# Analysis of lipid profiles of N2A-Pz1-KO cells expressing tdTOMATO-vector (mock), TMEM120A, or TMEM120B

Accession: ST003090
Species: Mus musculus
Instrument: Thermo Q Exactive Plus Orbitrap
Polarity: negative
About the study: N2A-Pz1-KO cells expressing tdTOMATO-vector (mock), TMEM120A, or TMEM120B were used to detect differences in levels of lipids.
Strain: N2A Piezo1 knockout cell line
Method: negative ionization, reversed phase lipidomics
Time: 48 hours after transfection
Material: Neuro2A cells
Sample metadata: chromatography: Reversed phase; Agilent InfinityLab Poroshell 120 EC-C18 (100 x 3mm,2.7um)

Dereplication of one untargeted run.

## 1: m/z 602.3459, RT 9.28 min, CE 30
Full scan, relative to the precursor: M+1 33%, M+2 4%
51.9045 5
59.0138 22 "C2H3O2-"
72.9452 5
97.0303 10 "C5H5O2-"
150.1451 6
162.0710 5
216.1077 5
224.0704 21
243.1020 5
259.2424 10
303.2327 100
528.3090 29
571.1307 7
Result: Ion formula C28H54NNaO9P-; adduct and structure open. This ion alone may not settle the call. Confidence 0.91.

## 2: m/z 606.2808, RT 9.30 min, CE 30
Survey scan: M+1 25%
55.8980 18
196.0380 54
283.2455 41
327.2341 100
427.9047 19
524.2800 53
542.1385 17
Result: No confident match or formula.

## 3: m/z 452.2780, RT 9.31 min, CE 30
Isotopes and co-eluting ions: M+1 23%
214.0490 2
227.2022 2
255.2331 100 "C16H31O2-"
452.2770 6 "precursor"
Result: Fragments are those of a lysophosphatidylethanolamine. Mass fits LPE 16:0, C21H44NO7P, as [M-H]-. The spectrum gives chain length, not branching or attachment site.

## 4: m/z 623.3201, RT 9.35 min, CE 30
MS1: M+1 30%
78.9590 13 "O3P-"
97.0305 11 "C5H5O2-"
112.9459 5
152.9957 50 "C3H6O5P-"
216.8656 4
241.0123 28 "C6H10O8P-"
270.1995 5
302.1878 5
307.2643 100 "C20H35O2-"
315.0492 19
382.0063 5
558.2085 5
558.3013 5
597.5273 5
618.9456 5
623.3197 71 "precursor"
Result: Fragments are those of a lysophosphatidylinositol. Mass fits LPI 20:2, C29H53O12P, as [M-H]-.

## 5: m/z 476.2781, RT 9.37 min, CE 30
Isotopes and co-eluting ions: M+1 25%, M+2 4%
78.9590 4
140.0120 3
196.0381 9 "C5H11NO5P-"
214.0485 2
279.2329 100 "C18H31O2-"
476.2782 11 "precursor"
Result: Fragments are those of a lysophosphatidylethanolamine. Mass fits LPE 18:2, C23H44NO7P, as [M-H]-.

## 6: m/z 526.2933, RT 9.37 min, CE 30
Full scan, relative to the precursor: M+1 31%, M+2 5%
59.0138 3
78.9591 2
140.0118 3
196.0379 3
214.0490 6 "C5H13NO6P-"
285.2591 7 "C21H33-"
329.2487 100 "C22H33O2-"
526.2943 7 "precursor"
Result: Lipid: LPE 22:5 (C27H46NO7P, [M-H]-). The chain is known only by its carbons and double bonds.

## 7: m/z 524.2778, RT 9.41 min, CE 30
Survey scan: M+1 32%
59.0136 13 "C2H3O2-"
78.9590 37 "O3P-"
97.0331 8
140.0115 15 "C2H7NO4P-"
150.9785 3
152.9958 90 "C3H6O5P-"
171.0072 5 "C3H8O6P-"
196.0383 47 "C5H11NO5P-"
201.1090 4
201.1263 3
214.0487 12 "C5H13NO6P-"
229.1967 10 "C17H25-"
274.1438 3
283.2429 51 "C21H31-"
283.2719 4
294.1507 2
308.1841 3
327.2328 100
336.7117 2
380.7711 3
437.2671 23
524.2782 25 "precursor"
Result: lysophosphatidylethanolamine; LPE 22:6; C27H44NO7P; [M-H]-.

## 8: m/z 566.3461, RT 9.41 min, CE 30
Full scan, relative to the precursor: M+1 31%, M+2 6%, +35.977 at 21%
59.0138 5 "C2H3O2-"
83.0399 3
84.9890 3
97.0275 5
102.8866 3
267.2331 44 "C17H31O2-"
281.2485 100 "C18H33O2-"
354.4302 5
367.3263 4
430.7817 4
492.3108 13 "C24H47NO7P-"
506.3265 15 "C25H49NO7P-"
Result: Fragments are those of a lysophosphatidylcholine. Mass fits LPC 18:1, C26H52NO7P, as [M+HCOO]-. Double-bond position and branching are not determined.
